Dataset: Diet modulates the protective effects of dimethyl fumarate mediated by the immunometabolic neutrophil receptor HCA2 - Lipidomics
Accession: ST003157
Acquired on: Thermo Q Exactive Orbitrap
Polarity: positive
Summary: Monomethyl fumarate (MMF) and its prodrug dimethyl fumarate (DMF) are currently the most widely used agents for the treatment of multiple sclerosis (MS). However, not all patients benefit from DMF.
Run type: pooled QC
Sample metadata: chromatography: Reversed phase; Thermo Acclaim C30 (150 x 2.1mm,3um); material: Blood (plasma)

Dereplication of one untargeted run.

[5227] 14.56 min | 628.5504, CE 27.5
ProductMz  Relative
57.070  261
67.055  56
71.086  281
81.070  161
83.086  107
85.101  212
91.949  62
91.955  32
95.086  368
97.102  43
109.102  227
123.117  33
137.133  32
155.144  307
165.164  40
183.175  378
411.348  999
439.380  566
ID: Level 3: TG 34:0 | C37H70O6 | [M+NH4]+.
Peaks:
439.380 = C27H51O4+
411.348 = C25H47O4+
183.175 = C12H23O+
165.164 = C12H21+
155.144 = C10H19O+
109.102 = C8H13+
97.102 = C7H13+
95.086 = C7H11+
85.101 = C6H13+
83.086 = C6H11+
81.070 = C6H9+
71.086 = C5H11+
67.055 = C5H7+
57.070 = C4H9+

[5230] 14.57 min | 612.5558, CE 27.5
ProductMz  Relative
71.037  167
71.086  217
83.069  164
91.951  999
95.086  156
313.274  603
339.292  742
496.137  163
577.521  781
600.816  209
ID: Level 3: DG 16:0_18:1 | C37H70O5 | [M+NH4]+.
Peaks:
577.521 = C37H69O4+
339.292 = C21H39O3+
313.274 = C19H37O3+
95.086 = C7H11+
71.086 = C5H11+

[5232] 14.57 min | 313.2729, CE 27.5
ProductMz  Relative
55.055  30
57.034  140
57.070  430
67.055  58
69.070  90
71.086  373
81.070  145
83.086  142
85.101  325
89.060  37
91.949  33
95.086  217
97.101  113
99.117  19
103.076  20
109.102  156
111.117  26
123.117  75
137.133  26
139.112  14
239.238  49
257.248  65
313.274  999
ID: Composition C19H37O3+; not identified further. Class: Glycerolipids. May be an in-source fragment.
Peaks:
313.274 = C19H37O3+ (precursor)
257.248 = C16H33O2+
239.238 = C16H31O+
137.133 = C10H17+
123.117 = C9H15+
111.117 = C8H15+
109.102 = C8H13+
103.076 = C5H11O2+
99.117 = C7H15+
97.101 = C7H13+
95.086 = C7H11+
85.101 = C6H13+
83.086 = C6H11+
81.070 = C6H9+
71.086 = C5H11+
69.070 = C5H9+
67.055 = C5H7+
57.070 = C4H9+
57.034 = C3H5O+
55.055 = C4H7+

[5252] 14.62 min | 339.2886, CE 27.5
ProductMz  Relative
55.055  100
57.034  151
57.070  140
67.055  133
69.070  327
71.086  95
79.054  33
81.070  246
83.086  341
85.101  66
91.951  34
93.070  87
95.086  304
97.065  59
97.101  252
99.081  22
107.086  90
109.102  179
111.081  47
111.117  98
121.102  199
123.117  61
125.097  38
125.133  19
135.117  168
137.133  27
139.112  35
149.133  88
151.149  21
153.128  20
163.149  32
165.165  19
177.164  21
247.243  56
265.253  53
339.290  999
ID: Composition C21H39O3+; not identified further. Class: Glycerolipids.
Peaks:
339.290 = C21H39O3+ (precursor)
265.253 = C18H33O+
247.243 = C18H31+
177.164 = C13H21+
165.165 = C12H21+
163.149 = C12H19+
153.128 = C10H17O+
151.149 = C11H19+
149.133 = C11H17+
139.112 = C9H15O+
137.133 = C10H17+
135.117 = C10H15+
125.133 = C9H17+
125.097 = C8H13O+
123.117 = C9H15+
121.102 = C9H13+
111.117 = C8H15+
111.081 = C7H11O+
109.102 = C8H13+
107.086 = C8H11+
99.081 = C6H11O+
97.101 = C7H13+
97.065 = C6H9O+
95.086 = C7H11+
93.070 = C7H9+
85.101 = C6H13+
83.086 = C6H11+
81.070 = C6H9+
79.054 = C6H7+
71.086 = C5H11+
69.070 = C5H9+
67.055 = C5H7+
57.070 = C4H9+
57.034 = C3H5O+
55.055 = C4H7+

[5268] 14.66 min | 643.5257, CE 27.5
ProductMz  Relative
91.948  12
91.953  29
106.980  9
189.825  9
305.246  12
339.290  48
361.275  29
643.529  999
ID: Likely formula C39H72O5 ([M+Na]+, ion C39H72NaO5+).

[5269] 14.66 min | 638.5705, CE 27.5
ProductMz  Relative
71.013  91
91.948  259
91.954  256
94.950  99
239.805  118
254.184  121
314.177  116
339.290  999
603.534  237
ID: Lipid: DG 18:1_18:1 (C39H72O5, [M+NH4]+).
Peaks:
603.534 = C39H71O4+
339.290 = C21H39O3+
71.013 = C3H3O2+

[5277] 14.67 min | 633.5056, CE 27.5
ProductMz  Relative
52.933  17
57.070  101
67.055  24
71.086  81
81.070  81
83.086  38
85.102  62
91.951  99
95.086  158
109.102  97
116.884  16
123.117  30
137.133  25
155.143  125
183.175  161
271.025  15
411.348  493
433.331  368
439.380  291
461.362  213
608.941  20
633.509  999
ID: Best ion formula, uncertain: C37H70NaO6+.
Peaks:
633.509 = C37H70NaO6+ (precursor)
461.362 = C27H50NaO4+
433.331 = C25H46NaO4+
183.175 = C12H23O+
155.143 = C10H19O+
137.133 = C10H17+
123.117 = C9H15+
109.102 = C8H13+
95.086 = C7H11+
85.102 = C6H13+
83.086 = C6H11+
81.070 = C6H9+
71.086 = C5H11+
67.055 = C5H7+
57.070 = C4H9+

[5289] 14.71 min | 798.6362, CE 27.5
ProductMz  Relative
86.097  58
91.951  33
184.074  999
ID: Likely formula C46H88NO7P ([M+H]+, ion C46H89NO7P+).
Peaks:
184.074 = C5H15NO4P+
86.097 = C5H12N+

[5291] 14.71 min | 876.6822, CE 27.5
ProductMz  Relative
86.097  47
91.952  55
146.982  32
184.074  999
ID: Lipid PC O-44:6 (C52H94NO7P, [M+H]+); chains and positions are not fixed.
Peaks:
184.074 = C5H15NO4P+
86.097 = C5H12N+

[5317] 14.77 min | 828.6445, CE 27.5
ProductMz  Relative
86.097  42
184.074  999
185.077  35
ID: Composition C47H91NO8P+; not identified further.
Peaks:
184.074 = C5H15NO4P+
86.097 = C5H12N+

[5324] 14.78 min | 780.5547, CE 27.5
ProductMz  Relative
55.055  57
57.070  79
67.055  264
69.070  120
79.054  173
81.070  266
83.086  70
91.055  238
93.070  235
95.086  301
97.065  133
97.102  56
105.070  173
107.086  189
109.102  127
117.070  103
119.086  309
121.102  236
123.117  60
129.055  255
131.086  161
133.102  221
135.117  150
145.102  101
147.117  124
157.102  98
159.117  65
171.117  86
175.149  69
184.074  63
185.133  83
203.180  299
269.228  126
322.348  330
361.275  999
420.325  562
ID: Composition C44H79NO8P+; not identified further.
Peaks:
361.275 = C23H37O3+
322.348 = C22H44N+
269.228 = C20H29+
203.180 = C15H23+
185.133 = C14H17+
184.074 = C5H15NO4P+
175.149 = C13H19+
171.117 = C13H15+
159.117 = C12H15+
157.102 = C12H13+
147.117 = C11H15+
145.102 = C11H13+
135.117 = C10H15+
133.102 = C10H13+
131.086 = C10H11+
129.055 = C6H9O3+
123.117 = C9H15+
121.102 = C9H13+
119.086 = C9H11+
117.070 = C9H9+
109.102 = C8H13+
107.086 = C8H11+
105.070 = C8H9+
97.102 = C7H13+
97.065 = C6H9O+
95.086 = C7H11+
93.070 = C7H9+
91.055 = C7H7+
83.086 = C6H11+
81.070 = C6H9+
79.054 = C6H7+
69.070 = C5H9+
67.055 = C5H7+
57.070 = C4H9+
55.055 = C4H7+

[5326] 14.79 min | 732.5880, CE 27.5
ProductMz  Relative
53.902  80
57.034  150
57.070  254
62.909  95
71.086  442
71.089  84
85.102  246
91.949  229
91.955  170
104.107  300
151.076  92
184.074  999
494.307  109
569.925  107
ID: Lipid: PC O-33:1 (C41H82NO7P, [M+H]+). Only the total of carbons and double bonds is known.
Peaks:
184.074 = C5H15NO4P+
151.076 = C9H11O2+
104.107 = C5H14NO+
85.102 = C6H13+
71.086 = C5H11+
57.070 = C4H9+
57.034 = C3H5O+

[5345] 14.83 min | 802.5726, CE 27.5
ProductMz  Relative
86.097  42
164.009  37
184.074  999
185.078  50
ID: Composition C45H82NNaO7P+; not identified further. Another ion of the same compound would help confirm this.
Peaks:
86.097 = C5H12N+

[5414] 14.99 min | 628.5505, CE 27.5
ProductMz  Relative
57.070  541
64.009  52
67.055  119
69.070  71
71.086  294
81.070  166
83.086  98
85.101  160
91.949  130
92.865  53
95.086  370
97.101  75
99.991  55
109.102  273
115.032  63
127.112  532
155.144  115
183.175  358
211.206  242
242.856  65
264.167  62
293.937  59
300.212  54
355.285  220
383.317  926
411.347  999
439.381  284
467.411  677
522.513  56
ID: triacylglycerol; TG 34:0; C37H70O6; [M+NH4]+.
Peaks:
467.411 = C29H55O4+
439.381 = C27H51O4+
411.347 = C25H47O4+
383.317 = C23H43O4+
355.285 = C21H39O4+
211.206 = C14H27O+
183.175 = C12H23O+
155.144 = C10H19O+
127.112 = C8H15O+
109.102 = C8H13+
97.101 = C7H13+
95.086 = C7H11+
85.101 = C6H13+
83.086 = C6H11+
81.070 = C6H9+
71.086 = C5H11+
69.070 = C5H9+
67.055 = C5H7+
57.070 = C4H9+

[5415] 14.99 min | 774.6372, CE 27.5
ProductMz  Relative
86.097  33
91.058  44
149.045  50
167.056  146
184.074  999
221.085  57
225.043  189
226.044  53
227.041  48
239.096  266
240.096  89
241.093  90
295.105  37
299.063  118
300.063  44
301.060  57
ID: Lipid PC O-36:1 (C44H88NO7P, [M+H]+); chains and positions are not fixed.
Peaks:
184.074 = C5H15NO4P+

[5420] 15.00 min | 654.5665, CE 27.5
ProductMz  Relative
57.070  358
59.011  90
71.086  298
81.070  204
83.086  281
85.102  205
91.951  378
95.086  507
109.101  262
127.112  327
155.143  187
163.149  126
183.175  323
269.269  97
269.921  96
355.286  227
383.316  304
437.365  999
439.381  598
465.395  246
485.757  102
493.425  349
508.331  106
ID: Lipid: TG 36:1 (C39H72O6, [M+NH4]+).
Peaks:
493.425 = C31H57O4+
465.395 = C29H53O4+
439.381 = C27H51O4+
437.365 = C27H49O4+
383.316 = C23H43O4+
355.286 = C21H39O4+
183.175 = C12H23O+
163.149 = C12H19+
155.143 = C10H19O+
127.112 = C8H15O+
109.101 = C8H13+
95.086 = C7H11+
85.102 = C6H13+
83.086 = C6H11+
81.070 = C6H9+
71.086 = C5H11+
57.070 = C4H9+

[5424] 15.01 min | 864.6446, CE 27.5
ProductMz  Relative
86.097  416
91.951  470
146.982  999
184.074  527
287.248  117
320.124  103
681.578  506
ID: Lipid PC 40:2 (C48H92NO8P, [M+Na]+); chains and positions are not fixed. Another ion of the same compound would help confirm this.
Peaks:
320.124 = C11H24NNaO6P+
146.982 = C2H5NaO4P+
86.097 = C5H12N+

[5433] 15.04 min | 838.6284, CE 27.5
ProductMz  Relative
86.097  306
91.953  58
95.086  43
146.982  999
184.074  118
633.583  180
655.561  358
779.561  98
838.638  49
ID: Composition C46H90NNaO8P+; not identified further. Another ion of the same compound would help confirm this.
Peaks:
838.638 = C46H90NNaO8P+ (precursor)
779.561 = C43H81NaO8P+
146.982 = C2H5NaO4P+
95.086 = C7H11+
86.097 = C5H12N+
